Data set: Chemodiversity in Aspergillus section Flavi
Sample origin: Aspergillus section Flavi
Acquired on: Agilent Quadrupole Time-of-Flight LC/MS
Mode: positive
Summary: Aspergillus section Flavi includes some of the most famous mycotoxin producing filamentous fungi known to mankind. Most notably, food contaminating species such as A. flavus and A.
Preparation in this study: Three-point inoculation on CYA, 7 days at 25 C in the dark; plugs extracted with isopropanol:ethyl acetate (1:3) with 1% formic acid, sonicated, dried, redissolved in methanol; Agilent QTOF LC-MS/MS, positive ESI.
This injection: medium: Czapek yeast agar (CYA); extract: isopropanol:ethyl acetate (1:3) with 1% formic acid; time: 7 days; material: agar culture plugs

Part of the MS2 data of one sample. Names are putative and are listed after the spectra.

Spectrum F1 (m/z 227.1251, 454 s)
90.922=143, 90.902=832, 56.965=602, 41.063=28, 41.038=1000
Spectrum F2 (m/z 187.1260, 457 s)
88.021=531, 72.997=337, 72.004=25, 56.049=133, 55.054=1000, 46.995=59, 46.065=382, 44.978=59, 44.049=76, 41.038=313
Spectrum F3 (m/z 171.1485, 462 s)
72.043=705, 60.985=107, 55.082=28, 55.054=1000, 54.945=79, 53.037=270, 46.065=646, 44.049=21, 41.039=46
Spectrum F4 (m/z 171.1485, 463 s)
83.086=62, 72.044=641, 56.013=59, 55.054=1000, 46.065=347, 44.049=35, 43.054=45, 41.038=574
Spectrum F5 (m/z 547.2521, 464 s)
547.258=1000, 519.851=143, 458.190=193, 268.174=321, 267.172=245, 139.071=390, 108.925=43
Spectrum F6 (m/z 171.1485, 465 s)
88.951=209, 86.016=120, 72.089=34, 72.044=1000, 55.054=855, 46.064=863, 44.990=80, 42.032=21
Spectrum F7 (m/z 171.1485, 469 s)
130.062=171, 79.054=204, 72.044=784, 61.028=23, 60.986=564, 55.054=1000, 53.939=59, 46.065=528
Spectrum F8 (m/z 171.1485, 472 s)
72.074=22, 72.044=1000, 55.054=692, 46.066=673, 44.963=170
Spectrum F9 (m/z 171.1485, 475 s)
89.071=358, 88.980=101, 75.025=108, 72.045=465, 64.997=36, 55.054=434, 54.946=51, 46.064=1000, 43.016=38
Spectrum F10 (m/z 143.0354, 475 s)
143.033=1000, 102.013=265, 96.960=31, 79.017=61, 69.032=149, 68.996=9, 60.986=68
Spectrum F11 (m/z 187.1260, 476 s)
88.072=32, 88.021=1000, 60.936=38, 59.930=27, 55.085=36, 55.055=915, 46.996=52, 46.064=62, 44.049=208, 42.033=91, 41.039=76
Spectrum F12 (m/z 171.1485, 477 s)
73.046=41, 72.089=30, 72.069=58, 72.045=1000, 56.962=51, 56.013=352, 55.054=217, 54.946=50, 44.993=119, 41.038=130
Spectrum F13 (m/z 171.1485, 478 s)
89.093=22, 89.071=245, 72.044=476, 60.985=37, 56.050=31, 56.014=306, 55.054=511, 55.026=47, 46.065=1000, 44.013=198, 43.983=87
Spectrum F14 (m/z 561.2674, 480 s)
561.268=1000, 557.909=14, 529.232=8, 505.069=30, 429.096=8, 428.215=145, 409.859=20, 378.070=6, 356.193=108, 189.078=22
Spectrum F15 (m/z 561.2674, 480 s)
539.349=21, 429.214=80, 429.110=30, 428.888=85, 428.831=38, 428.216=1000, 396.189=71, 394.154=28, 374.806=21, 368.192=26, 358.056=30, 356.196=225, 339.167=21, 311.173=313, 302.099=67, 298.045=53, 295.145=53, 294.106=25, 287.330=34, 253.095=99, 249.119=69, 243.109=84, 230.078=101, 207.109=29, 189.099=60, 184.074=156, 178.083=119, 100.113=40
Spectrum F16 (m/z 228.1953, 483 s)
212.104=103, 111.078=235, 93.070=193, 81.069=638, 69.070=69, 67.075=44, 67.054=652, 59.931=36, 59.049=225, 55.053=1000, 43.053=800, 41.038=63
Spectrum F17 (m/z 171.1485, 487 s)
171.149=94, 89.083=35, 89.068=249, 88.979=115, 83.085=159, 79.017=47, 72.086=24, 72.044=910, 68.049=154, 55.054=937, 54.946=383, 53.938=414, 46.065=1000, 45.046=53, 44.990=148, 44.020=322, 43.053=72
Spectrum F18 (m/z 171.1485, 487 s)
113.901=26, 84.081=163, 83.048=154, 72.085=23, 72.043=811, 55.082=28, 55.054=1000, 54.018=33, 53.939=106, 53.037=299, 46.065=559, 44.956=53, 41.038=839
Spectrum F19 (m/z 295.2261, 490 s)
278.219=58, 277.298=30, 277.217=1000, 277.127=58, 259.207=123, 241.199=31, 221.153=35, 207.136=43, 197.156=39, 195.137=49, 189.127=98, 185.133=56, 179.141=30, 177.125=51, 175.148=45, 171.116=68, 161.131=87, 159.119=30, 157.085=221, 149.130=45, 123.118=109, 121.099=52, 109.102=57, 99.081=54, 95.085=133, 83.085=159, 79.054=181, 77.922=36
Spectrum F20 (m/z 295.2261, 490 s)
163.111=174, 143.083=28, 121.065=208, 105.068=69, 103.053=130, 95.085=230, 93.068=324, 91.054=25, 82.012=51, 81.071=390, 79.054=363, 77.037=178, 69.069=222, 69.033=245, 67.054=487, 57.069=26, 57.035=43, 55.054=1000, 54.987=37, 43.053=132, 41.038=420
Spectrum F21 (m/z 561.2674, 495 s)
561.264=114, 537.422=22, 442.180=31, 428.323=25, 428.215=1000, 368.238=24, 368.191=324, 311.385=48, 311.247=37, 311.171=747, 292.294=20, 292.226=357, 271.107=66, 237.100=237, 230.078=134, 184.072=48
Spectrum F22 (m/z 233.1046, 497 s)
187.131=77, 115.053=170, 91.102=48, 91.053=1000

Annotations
F1 (227.1251): No confident match or formula.
F2 (187.1260): Likely formula C9H18N2S ([M+H]+, ion C9H19N2S+).
Candidates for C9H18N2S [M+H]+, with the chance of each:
- 3-cyclohexyl-1,1-dimethylthiourea, CN(C)C(=S)NC1CCCCC1, p=0.24
- not listed, p=0.76
Annotated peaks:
- 88.021 C3H6NS+
- 56.049 C3H6N+
- 55.054 C4H7+
- 46.995 CH3S+
- 46.065 C2H8N+
- 44.978 CHS+
- 44.049 C2H6N+
- 41.038 C3H5+
F3 (171.1485): Likely formula C9H18N2O ([M+H]+, ion C9H19N2O+).
Candidates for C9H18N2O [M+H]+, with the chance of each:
- 3-Cyclohexyl-1,1-dimethylurea, CN(C)C(=O)NC1CCCCC1, p=0.28
- not listed, p=0.72
Annotated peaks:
- 55.054 C4H7+
- 46.065 C2H8N+
- 41.039 C3H5+
F4 (171.1485): Likely formula C9H18N2O ([M+H]+, ion C9H19N2O+).
Candidates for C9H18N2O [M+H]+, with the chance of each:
- 3-Cyclohexyl-1,1-dimethylurea, CN(C)C(=O)NC1CCCCC1, p=0.28
- not listed, p=0.72
Annotated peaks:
- 83.086 C6H11+
- 72.044 C3H6NO+
- 56.013 C2H2NO+
- 55.054 C4H7+
- 46.065 C2H8N+
- 43.054 C3H7+
- 41.038 C3H5+
F5 (547.2521): No confident match or formula.
F6 (171.1485): Likely formula C9H18N2O ([M+H]+, ion C9H19N2O+). Likely class: Organic carbonic acids and derivatives.
Candidates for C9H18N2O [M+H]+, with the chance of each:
- 3-Cyclohexyl-1,1-dimethylurea, CN(C)C(=O)NC1CCCCC1, p=0.28
- not listed, p=0.72
Annotated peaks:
- 72.044 C3H6NO+
- 55.054 C4H7+
- 46.064 C2H8N+
F7 (171.1485): Likely formula C9H18N2O ([M+H]+, ion C9H19N2O+).
Candidates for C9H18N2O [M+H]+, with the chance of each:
- 3-Cyclohexyl-1,1-dimethylurea, CN(C)C(=O)NC1CCCCC1, p=0.27
- not listed, p=0.73
Annotated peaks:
- 79.054 C6H7+
- 72.044 C3H6NO+
- 55.054 C4H7+
- 46.065 C2H8N+
F8 (171.1485): Likely formula C9H18N2O ([M+H]+, ion C9H19N2O+). Likely class: Organic carbonic acids and derivatives.
Candidates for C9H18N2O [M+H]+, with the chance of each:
- 3-Cyclohexyl-1,1-dimethylurea, CN(C)C(=O)NC1CCCCC1, p=0.28
- not listed, p=0.72
Annotated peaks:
- 72.044 C3H6NO+
- 55.054 C4H7+
- 46.066 C2H8N+
F9 (171.1485): Likely formula C9H18N2O ([M+H]+, ion C9H19N2O+). Likely class: Organic carbonic acids and derivatives.
Candidates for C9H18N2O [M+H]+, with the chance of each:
- 3-Cyclohexyl-1,1-dimethylurea, CN(C)C(=O)NC1CCCCC1, p=0.19
- not listed, p=0.81
Annotated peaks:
- 89.071 C3H9N2O+
- 72.045 C3H6NO+
- 55.054 C4H7+
- 46.064 C2H8N+
F10 (143.0354): Unknown.
F11 (187.1260): Likely formula C9H18N2S ([M+H]+, ion C9H19N2S+).
Candidates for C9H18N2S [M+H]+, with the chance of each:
- 3-cyclohexyl-1,1-dimethylthiourea, CN(C)C(=S)NC1CCCCC1, p=0.24
- not listed, p=0.76
Annotated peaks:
- 88.021 C3H6NS+
- 55.055 C4H7+
- 44.049 C2H6N+
- 42.033 C2H4N+
- 41.039 C3H5+
F12 (171.1485): Likely formula C9H18N2O ([M+H]+, ion C9H19N2O+).
Candidates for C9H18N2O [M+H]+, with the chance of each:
- 3-Cyclohexyl-1,1-dimethylurea, CN(C)C(=O)NC1CCCCC1, p=0.17
- not listed, p=0.83
Annotated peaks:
- 72.045 C3H6NO+
- 56.013 C2H2NO+
- 55.054 C4H7+
- 41.038 C3H5+
F13 (171.1485): Likely formula C9H18N2O ([M+H]+, ion C9H19N2O+).
Candidates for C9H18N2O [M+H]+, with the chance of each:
- 3-Cyclohexyl-1,1-dimethylurea, CN(C)C(=O)NC1CCCCC1, p=0.27
- not listed, p=0.73
Annotated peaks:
- 89.071 C3H9N2O+
- 72.044 C3H6NO+
- 56.014 C2H2NO+
- 55.054 C4H7+
- 46.065 C2H8N+
- 44.013 CH2NO+
F14 (561.2674): Not annotated.
F15 (561.2674): Unknown.
F16 (228.1953): Ion formula C13H26NO2+; adduct and structure open.
Annotated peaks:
- 93.070 C7H9+
- 81.069 C6H9+
- 69.070 C5H9+
- 67.054 C5H7+
- 59.049 C3H7O+
- 55.053 C4H7+
- 41.038 C3H5+
F17 (171.1485): Likely formula C9H18N2O ([M+H]+, ion C9H19N2O+). Likely class: Organic carbonic acids and derivatives.
Candidates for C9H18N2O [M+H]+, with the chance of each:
- 3-Cyclohexyl-1,1-dimethylurea, CN(C)C(=O)NC1CCCCC1, p=0.18
- not listed, p=0.82
Annotated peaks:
- 171.149 precursor
- 83.085 C6H11+
- 79.017 C5H3O+
- 72.044 C3H6NO+
- 68.049 C4H6N+
- 55.054 C4H7+
- 46.065 C2H8N+
F18 (171.1485): Likely formula C9H18N2O ([M+H]+, ion C9H19N2O+).
Candidates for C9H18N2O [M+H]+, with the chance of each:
- 3-Cyclohexyl-1,1-dimethylurea, CN(C)C(=O)NC1CCCCC1, p=0.27
- not listed, p=0.73
Annotated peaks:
- 84.081 C5H10N+
- 83.048 C5H7O+
- 72.043 C3H6NO+
- 55.054 C4H7+
- 46.065 C2H8N+
- 41.038 C3H5+
F19 (295.2261): Ion formula C18H31O3+; adduct and structure open.
Annotated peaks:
- 277.217 C18H29O2+
- 195.137 C12H19O2+
- 175.148 C13H19+
- 157.085 C8H13O3+
- 95.085 C7H11+
- 83.085 C6H11+
- 79.054 C6H7+
F20 (295.2261): Ion formula C18H31O3+; adduct and structure open.
Annotated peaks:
- 163.111 C11H15O+
- 121.065 C8H9O+
- 103.053 C8H7+
- 95.085 C7H11+
- 81.071 C6H9+
- 79.054 C6H7+
- 69.033 C4H5O+
- 67.054 C5H7+
- 55.054 C4H7+
- 41.038 C3H5+
F21 (561.2674): Unknown.
F22 (233.1046): Best structure, with high confidence: 3-Amino-9-ethylcarbazole, CCn1c2ccccc2c2cc(N)ccc21 (C14H14N2, [M+Na]+).
Candidates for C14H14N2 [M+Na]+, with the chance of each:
- 3-Amino-9-ethylcarbazole, CCn1c2ccccc2c2cc(N)ccc21, p=0.93
- not listed, p=0.07
Annotated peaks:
- 115.053 C9H7+
- 91.053 C7H7+
